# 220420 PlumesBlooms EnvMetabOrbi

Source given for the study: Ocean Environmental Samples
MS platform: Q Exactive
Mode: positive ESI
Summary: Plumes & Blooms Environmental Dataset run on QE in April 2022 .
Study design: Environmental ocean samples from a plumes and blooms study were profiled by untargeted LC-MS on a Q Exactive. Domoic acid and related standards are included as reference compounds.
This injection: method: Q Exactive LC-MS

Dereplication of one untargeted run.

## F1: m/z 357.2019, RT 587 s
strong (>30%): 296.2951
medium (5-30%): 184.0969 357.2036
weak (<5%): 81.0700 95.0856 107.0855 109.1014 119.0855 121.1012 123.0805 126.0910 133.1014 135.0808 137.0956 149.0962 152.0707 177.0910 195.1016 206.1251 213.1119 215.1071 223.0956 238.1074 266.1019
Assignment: Unassigned.

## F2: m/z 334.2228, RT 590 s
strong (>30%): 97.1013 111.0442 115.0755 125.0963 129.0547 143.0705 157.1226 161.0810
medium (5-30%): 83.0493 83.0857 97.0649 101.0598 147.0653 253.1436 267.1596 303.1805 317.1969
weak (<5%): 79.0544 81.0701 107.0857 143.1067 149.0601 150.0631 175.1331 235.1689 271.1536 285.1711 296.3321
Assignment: C16H32NO6+; most likely C16H28O6 as [M+NH4]+. No structure assigned. Estimated probability 1.00.
Peaks: 317.1969 C16H29O6+; 303.1805 C15H27O6+; 267.1596 C15H23O4+; 253.1436 C14H21O4+; 175.1331 C9H19O3+; 161.0810 C7H13O4+; 157.1226 C9H17O2+; 147.0653 C6H11O4+; 143.0705 C7H11O3+; 129.0547 C6H9O3+; 125.0963 C8H13O+; 115.0755 C6H11O2+; 111.0442 C6H7O2+; 107.0857 C8H11+; 101.0598 C5H9O2+; 97.1013 C7H13+; 97.0649 C6H9O+; 83.0857 C6H11+; 83.0493 C5H7O+

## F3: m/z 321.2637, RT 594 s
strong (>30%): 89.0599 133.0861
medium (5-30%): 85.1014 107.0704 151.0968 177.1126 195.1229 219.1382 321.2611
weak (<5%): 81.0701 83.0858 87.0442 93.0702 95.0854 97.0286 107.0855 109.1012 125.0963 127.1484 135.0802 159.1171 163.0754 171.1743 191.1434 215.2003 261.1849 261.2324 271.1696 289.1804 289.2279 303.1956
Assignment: C17H37O5+; most likely C17H36O5 as [M+H]+. No structure assigned. Estimated probability 0.99.
Peaks: 321.2611 C17H37O5+ precursor; 195.1229 C8H19O5+; 151.0968 C6H15O4+; 107.0704 C4H11O3+; 85.1014 C6H13+
Ranked candidates for C17H36O5 [M+H]+: 2-[2-[2-(2-nonoxyethoxy)ethoxy]ethoxy]ethanol, CCCCCCCCCOCCOCCOCCOCCO: 49%; 2-[2-[2-[2-(7-methyloctoxy)ethoxy]ethoxy]ethoxy]ethanol, CC(C)CCCCCCOCCOCCOCCOCCO: 4%; 2-[2-[2-[2-(2-methyloctoxy)ethoxy]ethoxy]ethoxy]ethanol, CCCCCCC(C)COCCOCCOCCOCCO: 4%; 2-[2-[2-[2-(3-methyloctoxy)ethoxy]ethoxy]ethoxy]ethanol, CCCCCC(C)CCOCCOCCOCCOCCO: 4%; 2-[2-[2-[2-(6-methyloctoxy)ethoxy]ethoxy]ethoxy]ethanol, CCC(C)CCCCCOCCOCCOCCOCCO: 3%; none of these: 36%

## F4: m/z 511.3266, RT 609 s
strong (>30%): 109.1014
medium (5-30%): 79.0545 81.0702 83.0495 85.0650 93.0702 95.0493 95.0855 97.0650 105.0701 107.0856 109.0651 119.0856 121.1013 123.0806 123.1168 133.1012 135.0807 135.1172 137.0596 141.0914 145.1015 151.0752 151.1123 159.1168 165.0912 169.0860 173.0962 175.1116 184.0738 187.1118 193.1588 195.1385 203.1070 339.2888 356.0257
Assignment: C28H47O8+; most likely C28H46O8 as [M+H]+. No structure assigned. Estimated probability 0.92.
Peaks: 339.2888 C21H39O3+; 203.1070 C13H15O2+; 195.1385 C12H19O2+; 193.1588 C13H21O+; 187.1118 C13H15O+; 175.1116 C12H15O+; 173.0962 C12H13O+; 169.0860 C9H13O3+; 165.0912 C10H13O2+; 159.1168 C12H15+; 151.1123 C10H15O+; 151.0752 C9H11O2+; 145.1015 C11H13+; 141.0914 C8H13O2+; 137.0596 C8H9O2+; 135.1172 C10H15+; 135.0807 C9H11O+; 133.1012 C10H13+; 123.1168 C9H15+; 123.0806 C8H11O+; 121.1013 C9H13+; 119.0856 C9H11+; 109.1014 C8H13+; 109.0651 C7H9O+; 107.0856 C8H11+; 105.0701 C8H9+; 97.0650 C6H9O+; 95.0855 C7H11+; 95.0493 C6H7O+; 93.0702 C7H9+; 85.0650 C5H9O+; 83.0495 C5H7O+; 81.0702 C6H9+; 79.0545 C6H7+

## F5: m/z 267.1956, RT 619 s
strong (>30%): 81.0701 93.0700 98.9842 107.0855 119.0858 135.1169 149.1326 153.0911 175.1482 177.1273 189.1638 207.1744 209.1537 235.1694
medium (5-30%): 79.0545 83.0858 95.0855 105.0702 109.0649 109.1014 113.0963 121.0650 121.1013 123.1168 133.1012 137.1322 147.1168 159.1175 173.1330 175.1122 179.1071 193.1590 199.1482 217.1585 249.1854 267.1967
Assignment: The ion is C16H27O3+. Estimated probability 1.00.
Peaks: 267.1967 C16H27O3+ precursor; 249.1854 C16H25O2+; 235.1694 C15H23O2+; 217.1585 C15H21O+; 209.1537 C13H21O2+; 207.1744 C14H23O+; 199.1482 C15H19+; 193.1590 C13H21O+; 189.1638 C14H21+; 179.1071 C11H15O2+; 177.1273 C12H17O+; 175.1482 C13H19+; 173.1330 C13H17+; 153.0911 C9H13O2+; 149.1326 C11H17+; 147.1168 C11H15+; 137.1322 C10H17+; 135.1169 C10H15+; 133.1012 C10H13+; 123.1168 C9H15+; 121.1013 C9H13+; 121.0650 C8H9O+; 119.0858 C9H11+; 113.0963 C7H13O+; 109.1014 C8H13+; 109.0649 C7H9O+; 107.0855 C8H11+; 105.0702 C8H9+; 95.0855 C7H11+; 93.0700 C7H9+; 83.0858 C6H11+; 81.0701 C6H9+; 79.0545 C6H7+

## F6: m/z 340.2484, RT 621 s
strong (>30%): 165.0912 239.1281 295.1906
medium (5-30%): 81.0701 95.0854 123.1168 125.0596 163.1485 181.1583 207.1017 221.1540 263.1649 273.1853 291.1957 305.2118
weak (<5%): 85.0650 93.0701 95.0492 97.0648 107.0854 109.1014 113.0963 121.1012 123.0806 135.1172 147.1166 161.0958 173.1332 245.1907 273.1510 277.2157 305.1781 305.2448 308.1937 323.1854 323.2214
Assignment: The ion is C19H34NO4+. Estimated probability 1.00.
Peaks: 305.2118 C19H29O3+; 295.1906 C17H27O4+; 291.1957 C18H27O3+; 277.2157 C18H29O2+; 273.1853 C18H25O2+; 263.1649 C16H23O3+; 239.1281 C13H19O4+; 221.1540 C14H21O2+; 181.1583 C12H21O+; 165.0912 C10H13O2+; 163.1485 C12H19+; 125.0596 C7H9O2+; 123.1168 C9H15+; 95.0854 C7H11+; 81.0701 C6H9+

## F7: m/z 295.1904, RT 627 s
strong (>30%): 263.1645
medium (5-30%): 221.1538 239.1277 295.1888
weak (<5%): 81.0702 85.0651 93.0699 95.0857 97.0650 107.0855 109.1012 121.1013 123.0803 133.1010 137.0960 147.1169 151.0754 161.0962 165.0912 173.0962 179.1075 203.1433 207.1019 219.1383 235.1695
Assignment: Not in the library, but it fragments like Methyl jasmonate (CCC=CCC1C(=O)CCC1CC(=O)OC) offset by +70.0419 = +C4H6O. So [M+H]+ of C17H26O4. The link is tentative.
Peaks: 295.1888 C17H27O4+ precursor; 263.1645 C16H23O3+; 239.1277 C13H19O4+; 235.1695 C15H23O2+; 221.1538 C14H21O2+; 219.1383 C14H19O2+; 207.1019 C12H15O3+; 203.1433 C14H19O+; 179.1075 C11H15O2+; 165.0912 C10H13O2+; 161.0962 C11H13O+; 151.0754 C9H11O2+; 147.1169 C11H15+; 137.0960 C9H13O+; 133.1010 C10H13+; 123.0803 C8H11O+; 121.1013 C9H13+; 109.1012 C8H13+; 107.0855 C8H11+; 97.0650 C6H9O+; 95.0857 C7H11+; 93.0699 C7H9+; 85.0651 C5H9O+; 81.0702 C6H9+

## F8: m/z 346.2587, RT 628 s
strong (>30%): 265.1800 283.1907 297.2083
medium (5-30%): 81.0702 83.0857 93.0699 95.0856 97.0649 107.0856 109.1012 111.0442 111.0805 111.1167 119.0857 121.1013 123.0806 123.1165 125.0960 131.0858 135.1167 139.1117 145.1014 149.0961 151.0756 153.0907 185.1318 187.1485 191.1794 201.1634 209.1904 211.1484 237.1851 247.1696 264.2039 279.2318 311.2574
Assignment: C18H36NO5+; most likely C18H32O5 as [M+NH4]+. No structure assigned. Estimated probability 0.94.
Peaks: 283.1907 C16H27O4+; 265.1800 C16H25O3+; 247.1696 C16H23O2+; 237.1851 C15H25O2+; 209.1904 C14H25O+; 201.1634 C15H21+; 187.1485 C14H19+; 185.1318 C14H17+; 153.0907 C9H13O2+; 151.0756 C9H11O2+; 149.0961 C10H13O+; 145.1014 C11H13+; 139.1117 C9H15O+; 135.1167 C10H15+; 131.0858 C10H11+; 125.0960 C8H13O+; 123.1165 C9H15+; 123.0806 C8H11O+; 121.1013 C9H13+; 119.0857 C9H11+; 111.1167 C8H15+; 111.0805 C7H11O+; 111.0442 C6H7O2+; 109.1012 C8H13+; 107.0856 C8H11+; 97.0649 C6H9O+; 95.0856 C7H11+; 93.0699 C7H9+; 83.0857 C6H11+; 81.0702 C6H9+

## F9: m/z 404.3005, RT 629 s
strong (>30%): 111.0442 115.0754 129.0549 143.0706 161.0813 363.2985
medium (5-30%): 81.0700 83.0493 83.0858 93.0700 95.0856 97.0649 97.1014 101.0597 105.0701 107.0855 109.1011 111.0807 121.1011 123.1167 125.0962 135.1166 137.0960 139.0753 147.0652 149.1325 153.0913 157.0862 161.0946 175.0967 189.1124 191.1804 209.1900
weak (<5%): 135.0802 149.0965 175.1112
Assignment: The ion is C21H42NO6+. Estimated probability 1.00.
Peaks: 209.1900 C14H25O+; 191.1804 C14H23+; 189.1124 C9H17O4+; 175.1112 C12H15O+; 175.0967 C8H15O4+; 161.0813 C7H13O4+; 157.0862 C8H13O3+; 153.0913 C9H13O2+; 149.1325 C11H17+; 149.0965 C10H13O+; 147.0652 C6H11O4+; 143.0706 C7H11O3+; 139.0753 C8H11O2+; 137.0960 C9H13O+; 135.1166 C10H15+; 135.0802 C9H11O+; 129.0549 C6H9O3+; 125.0962 C8H13O+; 123.1167 C9H15+; 121.1011 C9H13+; 115.0754 C6H11O2+; 111.0807 C7H11O+; 111.0442 C6H7O2+; 109.1011 C8H13+; 107.0855 C8H11+; 105.0701 C8H9+; 101.0597 C5H9O2+; 97.1014 C7H13+; 97.0649 C6H9O+; 95.0856 C7H11+; 93.0700 C7H9+; 83.0858 C6H11+; 83.0493 C5H7O+; 81.0700 C6H9+

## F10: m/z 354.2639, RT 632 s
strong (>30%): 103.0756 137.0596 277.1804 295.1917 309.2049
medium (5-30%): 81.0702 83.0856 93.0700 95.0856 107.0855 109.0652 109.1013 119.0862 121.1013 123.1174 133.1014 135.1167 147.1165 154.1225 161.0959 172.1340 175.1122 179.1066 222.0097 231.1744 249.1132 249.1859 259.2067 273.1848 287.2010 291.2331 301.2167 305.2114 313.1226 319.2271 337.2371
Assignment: C20H36NO4+; most likely C20H32O4 as [M+NH4]+. No structure assigned. Estimated probability 0.94.
Peaks: 337.2371 C20H33O4+; 319.2271 C20H31O3+; 305.2114 C19H29O3+; 301.2167 C20H29O2+; 295.1917 C17H27O4+; 291.2331 C19H31O2+; 287.2010 C19H27O2+; 277.1804 C17H25O3+; 273.1848 C18H25O2+; 259.2067 C18H27O+; 249.1859 C16H25O2+; 179.1066 C11H15O2+; 175.1122 C12H15O+; 172.1340 C9H18NO2+; 161.0959 C11H13O+; 154.1225 C9H16NO+; 147.1165 C11H15+; 137.0596 C8H9O2+; 135.1167 C10H15+; 133.1014 C10H13+; 123.1174 C9H15+; 121.1013 C9H13+; 119.0862 C9H11+; 109.1013 C8H13+; 109.0652 C7H9O+; 107.0855 C8H11+; 103.0756 C5H11O2+; 95.0856 C7H11+; 93.0700 C7H9+; 83.0856 C6H11+; 81.0702 C6H9+

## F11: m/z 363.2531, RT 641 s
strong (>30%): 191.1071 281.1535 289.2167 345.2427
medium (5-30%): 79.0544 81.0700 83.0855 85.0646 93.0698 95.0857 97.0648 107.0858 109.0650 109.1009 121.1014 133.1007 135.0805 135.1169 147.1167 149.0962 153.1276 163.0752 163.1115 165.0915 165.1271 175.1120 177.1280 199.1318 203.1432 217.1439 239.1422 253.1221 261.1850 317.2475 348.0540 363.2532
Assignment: The ion is C22H35O4+. Estimated probability 0.99.
Peaks: 363.2532 C22H35O4+ precursor; 345.2427 C22H33O3+; 317.2475 C21H33O2+; 289.2167 C19H29O2+; 261.1850 C17H25O2+; 217.1439 C11H21O4+; 203.1432 C14H19O+; 191.1071 C12H15O2+; 177.1280 C12H17O+; 175.1120 C12H15O+; 165.1271 C11H17O+; 165.0915 C10H13O2+; 163.1115 C11H15O+; 163.0752 C10H11O2+; 153.1276 C10H17O+; 149.0962 C10H13O+; 147.1167 C11H15+; 135.1169 C10H15+; 135.0805 C9H11O+; 133.1007 C10H13+; 121.1014 C9H13+; 109.1009 C8H13+; 109.0650 C7H9O+; 107.0858 C8H11+; 97.0648 C6H9O+; 95.0857 C7H11+; 93.0698 C7H9+; 85.0646 C5H9O+; 83.0855 C6H11+; 81.0700 C6H9+; 79.0544 C6H7+

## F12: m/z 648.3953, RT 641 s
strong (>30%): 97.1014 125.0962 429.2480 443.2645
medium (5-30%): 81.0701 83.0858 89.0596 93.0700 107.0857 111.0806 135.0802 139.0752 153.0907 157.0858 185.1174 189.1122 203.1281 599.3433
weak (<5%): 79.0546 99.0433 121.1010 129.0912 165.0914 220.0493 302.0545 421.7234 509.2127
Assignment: C32H58NO12+; most likely C32H54O12 as [M+NH4]+. No structure assigned. Estimated probability 0.99.
Peaks: 599.3433 C31H51O11+; 443.2645 C23H39O8+; 429.2480 C22H37O8+; 203.1281 C10H19O4+; 189.1122 C9H17O4+; 185.1174 C10H17O3+; 165.0914 C10H13O2+; 157.0858 C8H13O3+; 153.0907 C9H13O2+; 139.0752 C8H11O2+; 135.0802 C9H11O+; 129.0912 C7H13O2+; 125.0962 C8H13O+; 121.1010 C9H13+; 111.0806 C7H11O+; 107.0857 C8H11+; 99.0433 C5H7O2+; 97.1014 C7H13+; 93.0700 C7H9+; 89.0596 C4H9O2+; 83.0858 C6H11+; 81.0701 C6H9+; 79.0546 C6H7+

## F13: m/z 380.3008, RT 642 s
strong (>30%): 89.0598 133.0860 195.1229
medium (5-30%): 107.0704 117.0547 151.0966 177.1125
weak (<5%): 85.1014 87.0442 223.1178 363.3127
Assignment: C19H42NO6+; most likely C19H38O6 as [M+NH4]+. No structure assigned. Estimated probability 0.89.
Peaks: 195.1229 C8H19O5+; 177.1125 C8H17O4+; 151.0966 C6H15O4+; 133.0860 C6H13O3+; 117.0547 C5H9O3+; 107.0704 C4H11O3+; 89.0598 C4H9O2+; 85.1014 C6H13+

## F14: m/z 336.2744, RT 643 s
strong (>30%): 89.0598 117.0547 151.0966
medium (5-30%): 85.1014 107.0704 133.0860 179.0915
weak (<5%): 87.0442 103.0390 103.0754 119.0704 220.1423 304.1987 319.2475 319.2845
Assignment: C17H38NO5+; most likely C17H34O5 as [M+NH4]+. No structure assigned. Estimated probability 0.95.
Peaks: 179.0915 C7H15O5+; 151.0966 C6H15O4+; 117.0547 C5H9O3+; 107.0704 C4H11O3+; 85.1014 C6H13+
Ranked candidates for C17H34O5 [M+NH4]+: methyl 2-[2-(2-decoxyethoxy)ethoxy]acetate, CCCCCCCCCCOCCOCCOCC(=O)OC: 22%; none of these: 78%

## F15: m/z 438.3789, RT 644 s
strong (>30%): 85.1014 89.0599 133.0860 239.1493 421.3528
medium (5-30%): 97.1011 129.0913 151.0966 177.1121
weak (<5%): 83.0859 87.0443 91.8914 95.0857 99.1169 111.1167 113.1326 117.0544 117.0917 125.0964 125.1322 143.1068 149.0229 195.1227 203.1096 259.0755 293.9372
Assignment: C23H52NO6+; most likely C23H48O6 as [M+NH4]+. No structure assigned. Estimated probability 0.98.
Peaks: 421.3528 C23H49O6+; 239.1493 C10H23O6+; 151.0966 C6H15O4+; 129.0913 C7H13O2+; 99.1169 C7H15+; 97.1011 C7H13+; 85.1014 C6H13+
Ranked candidates for C23H48O6 [M+NH4]+: 2-[2-[2-[2-(2-tridecoxyethoxy)ethoxy]ethoxy]ethoxy]ethanol, CCCCCCCCCCCCCOCCOCCOCCOCCOCCO: 30%; none of these: 70%

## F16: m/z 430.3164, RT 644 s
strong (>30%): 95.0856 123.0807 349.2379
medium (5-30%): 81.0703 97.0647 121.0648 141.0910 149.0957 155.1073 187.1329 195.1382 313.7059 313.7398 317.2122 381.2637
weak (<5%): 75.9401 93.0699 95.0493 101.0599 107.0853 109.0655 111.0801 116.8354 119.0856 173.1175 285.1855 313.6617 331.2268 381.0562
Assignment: C23H44NO6+; most likely C23H40O6 as [M+NH4]+. No structure assigned. Estimated probability 0.98.
Peaks: 381.2637 C22H37O5+; 349.2379 C21H33O4+; 317.2122 C20H29O3+; 195.1382 C12H19O2+; 187.1329 C10H19O3+; 173.1175 C9H17O3+; 155.1073 C9H15O2+; 149.0957 C10H13O+; 141.0910 C8H13O2+; 123.0807 C8H11O+; 121.0648 C8H9O+; 119.0856 C9H11+; 109.0655 C7H9O+; 97.0647 C6H9O+; 95.0856 C7H11+; 95.0493 C6H7O+; 93.0699 C7H9+; 81.0703 C6H9+

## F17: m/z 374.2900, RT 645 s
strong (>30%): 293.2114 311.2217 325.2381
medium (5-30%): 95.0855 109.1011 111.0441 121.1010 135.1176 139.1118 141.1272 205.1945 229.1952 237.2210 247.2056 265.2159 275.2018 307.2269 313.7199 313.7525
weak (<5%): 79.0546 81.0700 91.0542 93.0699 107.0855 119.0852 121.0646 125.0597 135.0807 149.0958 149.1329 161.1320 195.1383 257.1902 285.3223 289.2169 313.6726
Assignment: C20H40NO5+; most likely C20H36O5 as [M+NH4]+. No structure assigned. Estimated probability 0.96.
Peaks: 325.2381 C19H33O4+; 311.2217 C18H31O4+; 307.2269 C19H31O3+; 293.2114 C18H29O3+; 289.2169 C19H29O2+; 275.2018 C18H27O2+; 265.2159 C17H29O2+; 247.2056 C17H27O+; 237.2210 C16H29O+; 229.1952 C17H25+; 205.1945 C15H25+; 195.1383 C12H19O2+; 149.1329 C11H17+; 141.1272 C9H17O+; 139.1118 C9H15O+; 135.1176 C10H15+; 121.1010 C9H13+; 119.0852 C9H11+; 111.0441 C6H7O2+; 109.1011 C8H13+; 107.0855 C8H11+; 95.0855 C7H11+; 91.0542 C7H7+

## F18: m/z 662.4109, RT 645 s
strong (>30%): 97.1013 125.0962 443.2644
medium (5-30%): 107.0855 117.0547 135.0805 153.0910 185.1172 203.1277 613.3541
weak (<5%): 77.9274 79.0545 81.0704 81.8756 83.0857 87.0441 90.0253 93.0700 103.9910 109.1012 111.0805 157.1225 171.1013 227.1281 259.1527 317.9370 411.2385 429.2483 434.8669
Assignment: C33H60NO12+; most likely C33H56O12 as [M+NH4]+. No structure assigned. Estimated probability 1.00.
Peaks: 443.2644 C23H39O8+; 203.1277 C10H19O4+; 185.1172 C10H17O3+; 157.1225 C9H17O2+; 153.0910 C9H13O2+; 135.0805 C9H11O+; 125.0962 C8H13O+; 117.0547 C5H9O3+; 107.0855 C8H11+; 97.1013 C7H13+; 93.0700 C7H9+; 83.0857 C6H11+; 79.0545 C6H7+
Ranked candidates for C33H56O12 [M+NH4]+: COC(=O)CCCCCCCC(=O)OCC(COC(=O)CCCCCCCC(=O)OC)OC(=O)CCCCCCCC(=O)OC (in silico): 17%; none of these: 83%
